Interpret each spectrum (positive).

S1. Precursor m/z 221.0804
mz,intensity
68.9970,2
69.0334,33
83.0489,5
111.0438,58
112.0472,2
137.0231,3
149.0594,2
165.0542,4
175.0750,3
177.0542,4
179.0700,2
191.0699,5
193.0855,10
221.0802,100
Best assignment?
Ion formula C12H13O4+; adduct and structure open. Confidence 0.99. tR 129 s.
Fragment ions: 221.0802 C12H13O4+ precursor | 193.0855 C11H13O3+ (CO lost) | 191.0699 C11H11O3+ (CH2O lost) | 177.0542 C10H9O3+ (C2H4O lost) | 175.0750 C11H11O2+ (CH2O2 lost) | 165.0542 C9H9O3+ (C3H4O lost) | 137.0231 C7H5O3+ (C5H8O lost) | 111.0438 C6H7O2+ | 83.0489 C5H7O+ | 69.0334 C4H5O+

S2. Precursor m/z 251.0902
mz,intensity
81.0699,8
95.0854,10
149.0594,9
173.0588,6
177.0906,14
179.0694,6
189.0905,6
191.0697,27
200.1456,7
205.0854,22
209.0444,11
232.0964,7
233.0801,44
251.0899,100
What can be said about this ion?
[M+H]+ of C13H14O5: Citrinin, CC1=C2C(=COC(C)C2C)C(=O)C(C(=O)O)=C1O. Confidence 1.00. tR 129 s.
Fragment ions: 251.0899 C13H15O5+ precursor | 233.0801 C13H13O4+ (H2O lost) | 209.0444 C10H9O5+ (C3H6 lost) | 205.0854 C12H13O3+ (CH2O2 lost) | 191.0697 C11H11O3+ (C2H4O2 lost) | 189.0905 C12H13O2+ (CH2O3 lost) | 179.0694 C10H11O3+ (C3H4O2 lost) | 177.0906 C11H13O2+ (C2H2O3 lost) | 173.0588 C11H9O2+ (C2H6O3 lost) | 149.0594 C9H9O2+ | 95.0854 C7H11+ | 81.0699 C6H9+
Chance of each structure for C13H14O5 [M+H]+: Citrinin, CC1=C2C(=COC(C)C2C)C(=O)C(C(=O)O)=C1O, p=100% | something else, p=0%

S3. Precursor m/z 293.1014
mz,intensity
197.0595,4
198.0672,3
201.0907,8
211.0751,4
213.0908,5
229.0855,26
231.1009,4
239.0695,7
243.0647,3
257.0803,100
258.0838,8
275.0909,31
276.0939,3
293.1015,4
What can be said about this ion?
C15H16O6, seen as [M+H]+. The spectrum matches Altenuene, COc1cc(O)c2c(c1)C1=CC(O)C(O)CC1(C)OC2=O (MSI level 2). No standard was run, so an isomer is possible. Belongs to Organoheterocyclic compounds / Benzopyrans. tR 131 s.
Fragment ions: 293.1015 C15H17O6+ precursor | 275.0909 C15H15O5+ (H2O lost) | 257.0803 C15H13O4+ (2 H2O lost) | 239.0695 C15H11O3+ (3 H2O lost) | 231.1009 C14H15O3+ (CH2O3 lost) | 229.0855 C14H13O3+ (CH2O2 + H2O lost) | 213.0908 C14H13O2+ (CH4O4 lost) | 211.0751 C14H11O2+ (CH6O4 lost) | 201.0907 C13H13O2+ (C2H4O4 lost) | 197.0595 C13H9O2+ (C2H8O4 lost)

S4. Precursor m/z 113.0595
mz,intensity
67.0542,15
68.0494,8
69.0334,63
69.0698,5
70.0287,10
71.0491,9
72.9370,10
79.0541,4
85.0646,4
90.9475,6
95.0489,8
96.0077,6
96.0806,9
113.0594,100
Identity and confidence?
Ion formula C6H9O2+; adduct and structure open. Confidence 1.00. tR 131 s.
Fragment ions: 113.0594 C6H9O2+ precursor | 95.0489 C6H7O+ (H2O lost) | 85.0646 C5H9O+ (CO lost) | 71.0491 C4H7O+ (C2H2O lost) | 69.0698 C5H9+ (CO2 lost) | 69.0334 C4H5O+ (C2H4O lost) | 67.0542 C5H7+ (CH2O2 lost)
Chance of each structure for C6H10O3 [M+H-H2O]+: (Hydroxyethyl)methacrylate, C=C(C)C(=O)OCCO, p=14% | something else, p=86%

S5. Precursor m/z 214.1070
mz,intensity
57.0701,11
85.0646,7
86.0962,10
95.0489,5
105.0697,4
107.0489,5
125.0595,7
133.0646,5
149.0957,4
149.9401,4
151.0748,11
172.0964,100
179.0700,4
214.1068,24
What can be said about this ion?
Ion formula C10H16NO4+; adduct and structure open. Confidence 1.00. tR 131 s.
Fragment ions: 214.1068 C10H16NO4+ precursor | 179.0700 C10H11O3+ (H2O + NH3 lost) | 172.0964 C8H14NO3+ (C2H2O lost) | 151.0748 C9H11O2+ (CH5NO2 lost) | 133.0646 C9H9O+ (CH7NO3 lost) | 125.0595 C7H9O2+ (C3H7NO2 lost) | 107.0489 C7H7O+ | 105.0697 C8H9+ | 95.0489 C6H7O+ | 85.0646 C5H9O+ | 57.0701 C4H9+

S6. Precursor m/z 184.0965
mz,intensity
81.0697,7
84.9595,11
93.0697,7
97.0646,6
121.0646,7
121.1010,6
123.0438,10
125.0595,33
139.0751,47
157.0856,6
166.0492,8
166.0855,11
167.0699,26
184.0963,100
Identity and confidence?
Likely formula C9H13NO3 ([M+H]+, ion C9H14NO3+). Confidence 0.92. tR 132 s.
Fragment ions: 184.0963 C9H14NO3+ precursor | 167.0699 C9H11O3+ (NH3 lost) | 166.0855 C9H12NO2+ (H2O lost) | 157.0856 C8H13O3+ (HCN lost) | 139.0751 C8H11O2+ (CH3NO lost) | 125.0595 C7H9O2+ (C2H5NO lost) | 123.0438 C7H7O2+ (C2H7NO lost) | 121.0646 C8H9O+ (CH5NO2 lost) | 97.0646 C6H9O+ (C3H5NO2 lost) | 93.0697 C7H9+ (C2H5NO3 lost) | 81.0697 C6H9+
Chance of each structure for C9H13NO3 [M+H]+: 3-Aipta, CC(=O)C1=C(O)C(C(C)C)NC1=O, p=20% | something else, p=80%

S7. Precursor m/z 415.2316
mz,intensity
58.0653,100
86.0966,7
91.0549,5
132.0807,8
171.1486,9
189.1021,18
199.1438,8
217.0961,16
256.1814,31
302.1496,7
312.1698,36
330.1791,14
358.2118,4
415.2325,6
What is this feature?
Tentative: Tentoxin (C22H30N4O4, [M+H]+), CC(C)CC1NC(=O)C(C)N(C)C(=O)CNC(=O)C(=Cc2ccccc2)N(C)C1=O, or a close isomer. (Organic acids and derivatives > Carboxylic acids and derivatives). tR 132 s.
Fragment ions: 415.2325 C22H31N4O4+ precursor | 358.2118 C20H28N3O3+ (C2H3NO lost) | 312.1698 C18H22N3O2+ | 302.1496 C16H20N3O3+ | 256.1814 C18H24O+• | 217.0961 C12H13N2O2+ | 199.1438 C10H19N2O2+ | 189.1021 C11H13N2O+ | 171.1486 C9H19N2O+ | 132.0807 C9H10N+ | 91.0549 C7H7+ | 86.0966 C5H12N+ | 58.0653 C3H8N+

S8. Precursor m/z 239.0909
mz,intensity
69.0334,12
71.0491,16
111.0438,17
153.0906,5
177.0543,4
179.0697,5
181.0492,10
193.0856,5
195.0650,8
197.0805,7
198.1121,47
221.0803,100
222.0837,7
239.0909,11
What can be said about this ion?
Likely formula C12H14O5 ([M+H]+, ion C12H15O5+). Confidence 0.96. tR 133 s.
Fragment ions: 239.0909 C12H15O5+ precursor | 221.0803 C12H13O4+ (H2O lost) | 197.0805 C10H13O4+ (C2H2O lost) | 195.0650 C10H11O4+ (C2H4O lost) | 193.0856 C11H13O3+ (CH2O2 lost) | 181.0492 C9H9O4+ (C3H6O lost) | 179.0697 C10H11O3+ (C2H4O2 lost) | 153.0906 C9H13O2+ (C3H2O3 lost) | 111.0438 C6H7O2+ | 71.0491 C4H7O+ | 69.0334 C4H5O+
Chance of each structure for C12H14O5 [M+H]+: Radicinol, CC=Cc1cc2c(c(=O)o1)C(O)C(O)C(C)O2, p=20% | CC=Cc1cc2c(c(=O)o1)C(O)C(C(C)O)O2, p=13% | something else, p=67%

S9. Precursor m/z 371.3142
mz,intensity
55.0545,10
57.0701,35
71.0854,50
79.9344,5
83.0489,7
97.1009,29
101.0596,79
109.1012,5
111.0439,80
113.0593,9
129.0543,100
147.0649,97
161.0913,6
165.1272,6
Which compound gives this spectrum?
C22H42O4, seen as [M+H]+. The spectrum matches Di(2-ethylhexyl) adipate, CCCCC(CC)COC(=O)CCCCC(=O)OCC(CC)CCCC (MSI level 2). Class: Lipids and lipid-like molecules > Fatty Acyls. tR 133 s.
Fragment ions: 147.0649 C6H11O4+ | 129.0543 C6H9O3+ | 111.0439 C6H7O2+ | 101.0596 C5H9O2+ | 83.0489 C5H7O+ | 71.0854 C5H11+ | 57.0701 C4H9+ from *CCCC | 55.0545 C4H7+

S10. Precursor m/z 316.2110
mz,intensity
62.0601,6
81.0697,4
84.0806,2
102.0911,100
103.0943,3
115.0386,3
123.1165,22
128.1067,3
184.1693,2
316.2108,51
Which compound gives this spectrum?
Likely formula C16H29NO5 ([M+H]+, ion C16H30NO5+). Likely class: Fatty Acyls. Confidence 0.92. tR 133 s.
Fragment ions: 316.2108 C16H30NO5+ precursor | 123.1165 C9H15+ | 102.0911 C5H12NO+ | 81.0697 C6H9+ | 62.0601 C2H8NO+
Chance of each structure for C16H29NO5 [M+H]+: COC(=O)CCC(=O)OCCN1C(C)(C)CC(O)CC1(C)C, p=11% | CC1(C)CC(OC(=O)CCCC(=O)O)CC(C)(C)N1CCO (in silico), p=3% | COC(=O)CCC(=O)OC1CC(C)(C)N(CCO)C(C)(C)C1 (in silico), p=3% | something else, p=83%

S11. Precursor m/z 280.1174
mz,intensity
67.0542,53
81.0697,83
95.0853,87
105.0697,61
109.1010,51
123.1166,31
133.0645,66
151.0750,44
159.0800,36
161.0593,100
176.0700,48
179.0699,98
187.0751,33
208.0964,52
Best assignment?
Likely formula C14H17NO5 ([M+H]+, ion C14H18NO5+). Confidence 0.77. tR 135 s.
Fragment ions: 208.0964 C11H14NO3+ (C3H4O2 lost) | 187.0751 C12H11O2+ (C2H7NO3 lost) | 179.0699 C10H11O3+ | 176.0700 C10H10NO2+ | 161.0593 C10H9O2+ | 159.0800 C11H11O+ | 151.0750 C9H11O2+ | 133.0645 C9H9O+ | 123.1166 C9H15+ | 109.1010 C8H13+ | 105.0697 C8H9+ | 95.0853 C7H11+ | 81.0697 C6H9+ | 67.0542 C5H7+
Chance of each structure for C14H17NO5 [M+H]+: C=C1C(O)C2(C(=O)N1OC)C(=CCC)C=CC(=O)C2O, p=43% | CCC=C1C=CC(=O)C(O)C12C(=O)N(OC)C1(C)OC21, p=7% | something else, p=50%

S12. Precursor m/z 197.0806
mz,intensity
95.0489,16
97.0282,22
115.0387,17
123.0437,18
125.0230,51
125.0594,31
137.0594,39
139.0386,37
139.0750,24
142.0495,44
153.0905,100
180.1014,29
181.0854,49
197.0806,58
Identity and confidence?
Ion formula C10H13O4+; adduct and structure open. Confidence 0.99. tR 136 s.
Fragment ions: 197.0806 C10H13O4+ precursor | 153.0905 C9H13O2+ (CO2 lost) | 139.0750 C8H11O2+ (C2H2O2 lost) | 139.0386 C7H7O3+ (C3H6O lost) | 137.0594 C8H9O2+ (C2H4O2 lost) | 125.0594 C7H9O2+ (C3H4O2 lost) | 125.0230 C6H5O3+ (C4H8O lost) | 123.0437 C7H7O2+ (C3H6O2 lost) | 115.0387 C5H7O3+ (C5H6O lost) | 97.0282 C5H5O2+ | 95.0489 C6H7O+

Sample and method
Sample origin: Alternaria
Mass spectrometer: Q Exactive
This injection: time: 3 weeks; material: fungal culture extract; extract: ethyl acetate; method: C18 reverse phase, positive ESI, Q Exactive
Title: Chemical and Genetic Fungal Diversity
Tags: LCMS, ALTERNARIA
